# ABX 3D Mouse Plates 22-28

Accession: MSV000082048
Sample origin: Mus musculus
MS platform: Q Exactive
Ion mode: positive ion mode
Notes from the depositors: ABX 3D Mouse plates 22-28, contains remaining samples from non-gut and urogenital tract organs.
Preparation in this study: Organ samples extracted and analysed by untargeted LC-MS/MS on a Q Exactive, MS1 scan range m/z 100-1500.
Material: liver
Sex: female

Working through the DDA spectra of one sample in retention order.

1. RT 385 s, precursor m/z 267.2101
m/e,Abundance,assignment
57.0704,10.4,C4H9+
67.0545,5.1,C5H7+
81.0702,4.4,C6H9+
95.0855,5.8,C7H11+
106.1270,2.8,
117.0697,4.5,C9H9+
129.0701,9.3,C10H9+
141.0702,38.9,C11H9+
143.0855,3.3,C11H11+
155.0854,16.8,C12H11+
169.1015,36.9,C13H13+ (C7H14 lost)
183.1171,44.3,C14H15+ (C6H12 lost)
197.1328,14.1,C15H17+ (C5H10 lost)
202.8943,4.1,
211.1488,4.6,C16H19+ (C4H8 lost)
220.9063,17.7,
225.1639,4.4,C17H21+ (C3H6 lost)
267.2104,100.0,C20H27+ (precursor)
-> Ion formula C20H27+; adduct and structure open. (p = 0.97).
Chance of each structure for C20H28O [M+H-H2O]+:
Dehydroabietal, CC(C)c1ccc2c(c1)CCC1C(C)(C=O)CCCC21C: 0.22
something else: 0.78

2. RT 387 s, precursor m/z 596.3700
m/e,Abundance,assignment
60.0811,6.2,C3H10N+
86.0966,17.9,C5H12N+
104.1069,66.1,C5H14NO+
125.0000,11.6,C2H6O4P+
184.0734,100.0,C5H15NO4P+
-> lysophosphatidylcholine; LPC 24:6; C32H54NO7P; [M+H]+. Double-bond position and branching are not determined.

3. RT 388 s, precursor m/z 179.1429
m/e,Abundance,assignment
56.9653,27.8,
67.0546,47.6,C5H7+
79.0544,44.3,C6H7+
81.0337,17.1,C5H5O+ (C7H14 lost)
81.0700,76.7,C6H9+ (C6H10O lost)
83.0493,24.5,C5H7O+ (C7H12 lost)
83.0856,18.8,C6H11+ (C6H8O lost)
91.0543,35.7,C7H7+ (C5H12O lost)
93.0699,33.5,C7H9+ (C5H10O lost)
95.0855,67.3,C7H11+ (C5H8O lost)
97.0648,30.5,C6H9O+ (C6H10 lost)
105.0698,23.3,C8H9+ (C4H10O lost)
109.0648,24.7,C7H9O+ (C5H10 lost)
119.0854,39.5,C9H11+ (C3H8O lost)
133.1010,23.9,C10H13+ (C2H6O lost)
155.9745,44.3,
161.1326,22.9,C12H17+ (H2O lost)
179.1430,100.0,C12H19O+ (precursor)
-> Ion formula C12H19O+; adduct and structure open. (p = 0.99)

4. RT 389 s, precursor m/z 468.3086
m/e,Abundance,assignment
56.0661,5.6,
57.0703,6.6,C4H9+
62.0605,28.3,C2H8NO+
67.9234,6.7,
71.0858,10.9,C5H11+
91.1290,6.0,
104.9829,6.3,
111.1277,7.9,
296.2933,8.9,
315.3122,7.4,
327.2892,100.0,C20H39O3+
403.1579,8.1,
462.3880,7.8,
-> Lipid: LPE 17:0 (C22H46NO7P, [M+H]+).

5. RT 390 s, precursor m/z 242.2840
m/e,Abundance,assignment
57.0704,38.6,C4H9+
71.0819,4.1,
71.0858,20.0,C5H11+
85.1013,9.1,C6H13+
102.0890,5.6,
152.8612,4.8,
156.2061,4.8,
242.2842,100.0,C16H36N+ (precursor)
-> Ion formula C16H36N+; adduct and structure open. (p = 1.00)

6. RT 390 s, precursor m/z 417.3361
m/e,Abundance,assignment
69.0702,18.0,C5H9+
81.0698,25.9,C6H9+
95.0856,27.5,C7H11+
97.0648,100.0,C6H9O+
107.0856,15.4,C8H11+
109.0650,7.4,C7H9O+
109.1012,21.9,C8H13+
121.0646,16.5,C8H9O+
123.1166,14.0,C9H15+
125.0595,8.2,C7H9O2+
135.1167,8.6,C10H15+
149.0961,17.8,C10H13O+
149.1322,7.7,C11H17+
159.1173,8.0,C12H15+
177.1272,62.3,C12H17O+
381.3168,29.4,C27H41O+ (2 H2O lost)
399.3242,47.5,C27H43O2+ (H2O lost)
417.3373,47.0,C27H45O3+ (precursor)
-> Likely formula C27H44O3 ([M+H]+, ion C27H45O3+). Class: Steroids and steroid derivatives. (p = 0.82).
Chance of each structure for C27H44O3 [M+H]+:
7alpha,26-dihydroxycholest-4-en-3-one, CC(CO)CCCC(C)C1CCC2C3C(O)CC4=CC(=O)CCC4(C)C3CCC12C: 0.25
7alpha,25-dihydroxy-4-cholesten-3-one, CC(CCCC(C)(C)O)C1CCC2C3C(O)CC4=CC(=O)CCC4(C)C3CCC12C: 0.05
CC12CCC(=O)C=C1CC(CCCCCCCO)C1C2CCC2(C)C1CCC2(C)O: 0.04
7alpha,24-dihydroxycholest-4-en-3-one, CC(C)C(O)CCC(C)C1CCC2C3C(O)CC4=CC(=O)CCC4(C)C3CCC12C: 0.03
something else: 0.63

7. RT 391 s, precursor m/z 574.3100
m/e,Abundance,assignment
60.0448,7.8,C2H6NO+
67.0544,11.5,C5H7+
86.0965,26.0,C5H12N+
88.0393,53.1,C3H6NO2+
91.0544,10.4,C7H7+
93.0696,9.4,C7H9+
95.0855,22.4,C7H11+
98.9843,10.1,
104.1071,76.2,C5H14NO+
105.1103,8.3,
106.0502,47.9,C3H8NO3+
107.0857,8.9,C8H11+
121.1010,10.6,C9H13+
131.0858,7.8,C10H11+
133.1011,7.6,C10H13+
184.0732,100.0,
185.0764,24.0,
389.3050,39.7,C25H41O3+
-> Ion formula C26H50NNaO9P+; adduct and structure open. Class: Glycerophospholipids. This ion alone may not settle the call. (p = 0.93)

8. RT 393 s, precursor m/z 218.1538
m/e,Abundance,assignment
57.0703,14.0,C4H9+
91.0538,2.8,C7H7+
95.0854,2.9,C7H11+
106.9529,2.6,
131.0856,2.4,C10H11+ (C4H9NO lost)
135.9263,4.9,
145.1725,2.9,
153.9370,5.1,
157.1014,3.5,C12H13+ (C2H7NO lost)
159.1175,5.0,C12H15+ (C2H5NO lost)
172.1689,3.0,
218.1539,100.0,C14H20NO+ (precursor)
-> Ion formula C14H20NO+; adduct and structure open. (p = 0.90)

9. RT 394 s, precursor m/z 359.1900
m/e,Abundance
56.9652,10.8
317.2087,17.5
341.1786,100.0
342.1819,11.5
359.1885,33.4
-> No confident match or formula.

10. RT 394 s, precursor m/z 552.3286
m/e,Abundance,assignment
57.0704,14.2,C4H9+
67.0545,5.5,C5H7+
71.0494,50.6,C4H7O+
71.0859,13.8,C5H11+
81.0701,6.0,C6H9+
85.1012,5.3,C6H13+
95.0857,15.8,C7H11+
99.0441,37.5,C5H7O2+
109.1014,15.1,C8H13+
124.0754,7.4,C7H10NO+
173.0815,6.0,C8H13O4+
313.2729,4.8,C19H37O3+
411.3100,100.0,C24H43O5+
412.3092,5.3,
-> Ion formula C26H51NO9P+; adduct and structure open. (p = 0.97)

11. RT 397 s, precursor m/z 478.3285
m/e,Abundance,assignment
82.9352,6.2,
86.0966,100.0,C5H12N+
89.0417,6.5,
125.0001,16.5,C2H6O4P+
131.1536,6.6,
163.0153,31.9,C5H8O4P+
184.0744,10.7,
392.9981,7.0,
478.3299,81.3,C24H49NO6P+ (precursor)
-> Ion formula C24H49NO6P+; adduct and structure open. Class: Glycerophospholipids. (p = 1.00)

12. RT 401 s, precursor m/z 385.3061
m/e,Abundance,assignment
71.0855,4.8,
83.0606,17.9,C4H7N2+
84.0445,24.7,C4H6NO+
95.0853,4.5,C7H11+
101.0710,5.0,C4H9N2O+
113.0126,4.1,
129.0659,27.5,C5H9N2O2+
130.0498,100.0,C5H8NO3+
147.0757,25.9,C5H11N2O3+
-> [M+H]+ of Gln-C16:0 (C21H40N2O4); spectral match. CCCCCCCCCCCCCCCC(=O)NC(CCC(N)=O)C(=O)O Chain isomers are possible.

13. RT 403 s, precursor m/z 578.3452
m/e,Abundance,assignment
55.0548,7.1,C4H7+
67.0546,6.9,C5H7+
69.0701,11.4,C5H9+
71.0494,49.3,C4H7O+
81.0700,9.5,C6H9+
95.0858,9.5,C7H11+
97.1013,13.9,C7H13+
99.0441,40.6,C5H7O2+
109.1015,7.6,C8H13+
135.1163,7.2,C10H15+
184.0736,9.9,C5H15NO4P+
239.7639,6.4,
393.3020,6.7,
437.3254,100.0,C26H45O5+
546.6663,6.5,
-> Ion formula C28H53NO9P+; adduct and structure open. (p = 0.99)

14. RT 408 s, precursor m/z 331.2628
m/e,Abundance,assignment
67.0545,8.3,C5H7+
81.0702,20.1,C6H9+
83.0852,6.2,C6H11+
91.0543,25.6,C7H7+
95.0855,26.9,C7H11+
105.0698,30.7,C8H9+
109.1012,10.8,C8H13+
119.0857,25.0,C9H11+
121.1011,5.9,C9H13+
131.0857,32.9,C10H11+
133.1012,21.9,C10H13+
135.1168,6.5,C10H15+
145.1015,12.5,C11H13+
147.1168,10.2,C11H15+
175.1485,7.9,C13H19+
203.1789,10.3,C15H23+
211.1472,6.5,
331.2630,100.0,C22H35O2+ (precursor)
-> Ion formula C22H35O2+; adduct and structure open. (p = 1.00)

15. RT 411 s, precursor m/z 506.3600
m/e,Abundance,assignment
57.0703,11.2,C4H9+
60.0388,4.1,
71.0731,6.1,
80.1091,5.4,
86.0965,100.0,C5H12N+
104.1070,5.6,C5H14NO+
124.9998,27.7,C2H6O4P+
163.0153,31.9,C5H8O4P+
184.0735,11.1,C5H15NO4P+
200.1380,5.9,
303.0777,5.6,
447.2897,7.0,
506.3604,96.7,C26H53NO6P+ (precursor)
-> Ion formula C26H53NO6P+; adduct and structure open. Class: Glycerophospholipids. (p = 1.00)

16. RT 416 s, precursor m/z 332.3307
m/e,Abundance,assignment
58.0656,22.6,C3H8N+
81.0703,3.6,C6H9+
91.0542,51.8,C7H7+
92.0575,2.2,
240.2686,26.7,C16H34N+ (C7H8 lost)
248.7284,2.3,
332.3311,100.0,C23H42N+ (precursor)
-> Ion formula C23H42N+; adduct and structure open. Class: Benzene and substituted derivatives. (p = 1.00)

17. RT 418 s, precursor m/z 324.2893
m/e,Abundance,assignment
62.0605,100.0,C2H8NO+
67.0544,8.9,C5H7+
71.9308,4.1,
81.0700,8.3,C6H9+
88.0391,5.2,C3H6NO2+
95.0854,6.0,C7H11+
293.2112,40.1,
324.2903,21.6,C20H38NO2+ (precursor)
-> [M+H]+ of NAE 18:2, C20H37NO2 (rule-based lipid annotation). The chain is known only by its carbons and double bonds.

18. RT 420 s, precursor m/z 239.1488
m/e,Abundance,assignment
89.0598,100.0,C4H9O2+
99.0441,5.1,C5H7O2+
133.0860,32.5,C6H13O3+
192.9113,10.7,
210.9220,9.2,
-> Ion formula C10H23O6+; adduct and structure open. Class: Organooxygen compounds. Possibly formed in the source. (p = 1.00)

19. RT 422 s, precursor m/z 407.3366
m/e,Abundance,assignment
89.0597,100.0,
133.0859,63.9,
177.1128,4.8,
195.1229,5.5,C8H19O5+
239.1485,26.1,C10H23O6+
-> Formula C22H46O6, ion [M+H]+. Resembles Laureth-5 (C(CCCCCCCC)CCCOCCOCCOCCOCCOCCO) but not peak for peak; possibly an isomer. Chain, branch and double-bond positions are not determined.

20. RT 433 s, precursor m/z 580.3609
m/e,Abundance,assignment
57.0703,19.6,C4H9+
71.0494,53.1,C4H7O+
71.0858,15.0,C5H11+
73.0701,4.0,
81.0698,5.7,C6H9+
85.1013,8.4,C6H13+
95.0857,4.7,C7H11+
99.0442,24.5,C5H7O2+
109.1010,4.0,C8H13+
124.0758,4.7,C7H10NO+
173.0808,6.2,C8H13O4+
341.3051,4.6,C21H41O3+
439.3414,100.0,C26H47O5+
440.3477,12.5,
-> Ion formula C28H55NO9P+; adduct and structure open. Class: Glycerophospholipids. (p = 1.00)

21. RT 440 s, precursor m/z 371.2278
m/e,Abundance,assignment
89.0597,100.0,C4H9O2+
133.0860,44.2,C6H13O3+
177.1120,14.7,C8H17O4+
189.8726,4.3,
192.9108,4.4,
-> Octaethylene glycol, OCCOCCOCCOCCOCCOCCOCCOCCO or a close isomer (C16H34O9, [M+H]+). Class: Organooxygen compounds. (p = 0.92).
Chance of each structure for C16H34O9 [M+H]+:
Octaethylene glycol, OCCOCCOCCOCCOCCOCCOCCOCCO: 0.46
something else: 0.54

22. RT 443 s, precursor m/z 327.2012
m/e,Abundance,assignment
62.0605,4.3,
89.0597,100.0,C4H9O2+ (piece *CCOCCO)
93.0703,4.6,C7H9+
95.0159,15.6,
133.0860,41.7,C6H13O3+ (piece *CCOCCOCCO)
-> [M+H]+ of C14H30O8: heptaethylene glycol, OCCOCCOCCOCCOCCOCCOCCO. (p = 0.97).
Chance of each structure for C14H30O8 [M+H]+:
heptaethylene glycol, OCCOCCOCCOCCOCCOCCOCCO: 0.97
something else: 0.03

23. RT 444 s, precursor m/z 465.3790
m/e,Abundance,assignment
89.0598,100.0,
133.0859,54.0,
177.1117,12.8,
283.1740,13.4,C12H27O7+
-> Likely formula C25H52O7 ([M+H]+, ion C25H53O7+). Class: Organooxygen compounds. (p = 0.99).
Chance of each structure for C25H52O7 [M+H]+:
CCCCCCCCCCCCCOCCOCCOCCOCCOCCOCCO: 0.18
CCCCCCCCCCCC(C)OCCOCCOCCOCCOCCOCCO (in silico): 0.09
something else: 0.73

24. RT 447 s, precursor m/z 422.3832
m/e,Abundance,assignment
89.0597,100.0,
133.0858,64.6,
151.0972,6.3,C6H15O4+
195.1231,34.7,C8H19O5+
239.1476,6.7,
374.9931,6.5,
-> Likely formula C23H48O5 ([M+NH4]+, ion C23H52NO5+). (p = 0.91).
Chance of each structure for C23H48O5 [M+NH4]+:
2-[2-[2-(2-pentadecoxyethoxy)ethoxy]ethoxy]ethanol, CCCCCCCCCCCCCCCOCCOCCOCCOCCO: 0.48
something else: 0.52

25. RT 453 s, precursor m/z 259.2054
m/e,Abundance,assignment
69.0702,7.6,C5H9+
71.0496,6.2,C4H7O+
85.0650,6.6,C5H9O+
107.0853,5.9,C8H11+
119.0855,20.2,C9H11+
123.1168,15.4,C9H15+
131.0851,5.3,C10H11+
133.1012,7.1,C10H13+
145.1014,7.2,C11H13+
159.1171,16.2,C12H15+
161.1323,6.7,C12H17+ (C6H10O lost)
175.1479,47.4,C13H19+ (C5H8O lost)
185.1328,5.3,C14H17+ (C4H10O lost)
201.1638,23.3,C15H21+ (C3H6O lost)
203.1429,7.3,C14H19O+ (C4H8 lost)
235.8957,14.2,
241.1951,19.8,C18H25+ (H2O lost)
259.2055,100.0,C18H27O+ (precursor)
-> Ion formula C18H27O+; adduct and structure open. Class: Prenol lipids. (p = 1.00)

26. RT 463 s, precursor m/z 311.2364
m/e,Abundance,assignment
81.0702,4.6,C6H9+
95.0855,4.4,C7H11+
109.1012,4.3,C8H13+
131.0855,3.7,C10H11+
159.0805,3.9,C11H11O+
169.1013,4.1,C13H13+
171.1162,5.4,C13H15+
174.9905,4.5,
185.1325,3.7,C14H17+
189.0054,6.3,
211.1483,4.8,C16H19+
223.1488,5.0,C17H19+ (C5H12O lost)
227.1790,3.8,C17H23+ (C5H8O lost)
251.1794,4.3,C19H23+ (C3H8O lost)
267.2103,7.2,C20H27+ (C2H4O lost)
293.2260,40.9,C22H29+ (H2O lost)
294.2286,5.1,
311.2366,100.0,C22H31O+ (precursor)
-> Best ion formula, uncertain: C22H31O+. (p = 0.69)

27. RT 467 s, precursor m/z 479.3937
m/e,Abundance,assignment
52.0819,5.3,
67.0555,4.6,
89.0598,100.0,
112.1024,6.8,
133.0860,43.2,
196.8182,6.5,
283.1758,12.4,C12H27O7+
344.0460,8.1,
385.6745,7.1,
-> Likely formula C26H54O7 ([M+H]+, ion C26H55O7+). Class: Organooxygen compounds. (p = 0.94).
Chance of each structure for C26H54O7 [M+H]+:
3,6,9,12,15,18-Hexaoxadotriacontan-1-ol, CCCCCCCCCCCCCCOCCOCCOCCOCCOCCOCCO: 0.29
CCCCCCCCCCCCC(C)OCCOCCOCCOCCOCCOCCO (in silico): 0.05
something else: 0.66

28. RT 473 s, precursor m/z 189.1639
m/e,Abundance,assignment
67.0546,3.4,C5H7+
79.0546,3.1,C6H7+
81.0701,11.3,C6H9+
91.0542,13.3,C7H7+ (C7H14 lost)
93.0697,6.6,C7H9+ (C7H12 lost)
95.0856,17.7,C7H11+ (C7H10 lost)
105.0700,17.1,C8H9+ (C6H12 lost)
107.0855,13.1,C8H11+ (C6H10 lost)
109.1017,5.6,C8H13+ (C6H8 lost)
119.0856,24.3,C9H11+ (C5H10 lost)
121.1012,8.4,C9H13+ (C5H8 lost)
133.1012,40.3,C10H13+ (C4H8 lost)
147.1168,32.9,C11H15+ (C3H6 lost)
148.0869,3.2,
161.1333,12.9,C12H17+ (C2H4 lost)
167.0011,2.6,
172.0864,3.2,
189.1638,100.0,C14H21+ (precursor)
-> Ion formula C14H21+; adduct and structure open. (p = 1.00).
Chance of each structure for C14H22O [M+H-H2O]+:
C=C(C)C1CCC2(C)CCC(O)C=C2C1: 0.09
CC1(O)CCC2C=CCC3C(C21)C3(C)C (in silico): 0.03
CC1=CC2(C=CC(C)O2)C(C(C)C)CC1: 0.03
something else: 0.85

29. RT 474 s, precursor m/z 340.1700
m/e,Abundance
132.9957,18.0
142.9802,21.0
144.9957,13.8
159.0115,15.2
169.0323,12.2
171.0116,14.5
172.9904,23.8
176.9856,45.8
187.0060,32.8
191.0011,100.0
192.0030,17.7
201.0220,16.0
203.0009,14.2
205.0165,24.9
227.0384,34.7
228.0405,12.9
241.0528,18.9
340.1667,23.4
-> Unassigned.
